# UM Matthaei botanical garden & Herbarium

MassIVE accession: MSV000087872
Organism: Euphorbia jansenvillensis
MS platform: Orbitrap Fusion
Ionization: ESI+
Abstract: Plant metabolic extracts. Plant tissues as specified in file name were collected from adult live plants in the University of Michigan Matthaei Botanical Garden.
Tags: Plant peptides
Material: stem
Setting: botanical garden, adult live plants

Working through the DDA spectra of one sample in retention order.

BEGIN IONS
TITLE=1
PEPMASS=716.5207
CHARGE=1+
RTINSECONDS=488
57.071 70 C4H9+
67.055 70 C5H7+
69.071 30
71.086 68 C5H11+
81.070 114 C6H9+
83.086 64 C6H11+
85.102 53 C6H13+
95.086 123 C7H11+
109.101 84 C8H13+
123.117 51 C9H15+
137.132 31
239.236 54 C16H31O+
263.236 49 C18H31O+
306.278 42
575.502 999 C37H67O4+ loss of C2H8NO4P
END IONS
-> Lipid: PE 34:2 (C39H74NO8P, [M+H]+). Sum composition; the individual chains are not resolved.

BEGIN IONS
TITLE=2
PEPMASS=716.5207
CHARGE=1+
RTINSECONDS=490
57.071 65 C4H9+
67.055 68 C5H7+
69.071 37
71.086 58 C5H11+
81.070 104 C6H9+
83.086 54 C6H11+
85.102 48 C6H13+
95.086 113 C7H11+
97.101 35
109.101 73 C8H13+
123.117 59 C9H15+
239.236 49 C16H31O+
263.236 47 C18H31O+
306.278 39
575.502 999 C37H67O4+ loss of C2H8NO4P
END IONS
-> phosphatidylethanolamine; PE 34:2; C39H74NO8P; [M+H]+. Only the total of carbons and double bonds is known.

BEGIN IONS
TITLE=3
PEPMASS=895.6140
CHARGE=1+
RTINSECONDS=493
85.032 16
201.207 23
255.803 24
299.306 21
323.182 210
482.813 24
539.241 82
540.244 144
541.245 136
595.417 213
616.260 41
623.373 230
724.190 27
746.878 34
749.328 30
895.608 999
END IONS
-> Unknown.

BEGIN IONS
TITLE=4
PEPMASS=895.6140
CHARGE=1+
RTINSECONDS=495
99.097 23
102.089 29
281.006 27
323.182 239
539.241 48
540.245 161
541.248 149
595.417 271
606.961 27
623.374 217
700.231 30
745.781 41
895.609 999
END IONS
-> No annotation.

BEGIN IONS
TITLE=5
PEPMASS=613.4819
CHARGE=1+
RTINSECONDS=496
95.086 68 C7H11+
109.101 56 C8H13+
121.101 41 C9H13+
123.117 36 C9H15+
133.101 38 C10H13+
147.117 37 C11H15+
149.132 34 C11H17+
159.117 31 C12H15+
161.132 37 C12H17+
173.132 35 C13H17+
259.205 58 C18H27O+
261.221 84 C18H29O+
333.242 51 C21H33O3+
335.257 140 C21H35O3+
337.273 86 C21H37O3+
356.070 36
357.067 41
358.068 45
521.435 64 C36H57O2+ loss of C3H8O3
539.447 38 C36H59O3+ loss of C3H6O2
595.471 113 C39H63O4+ loss of H2O
613.482 999 C39H65O5+ (precursor)
END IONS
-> The ion is C39H65O5+.
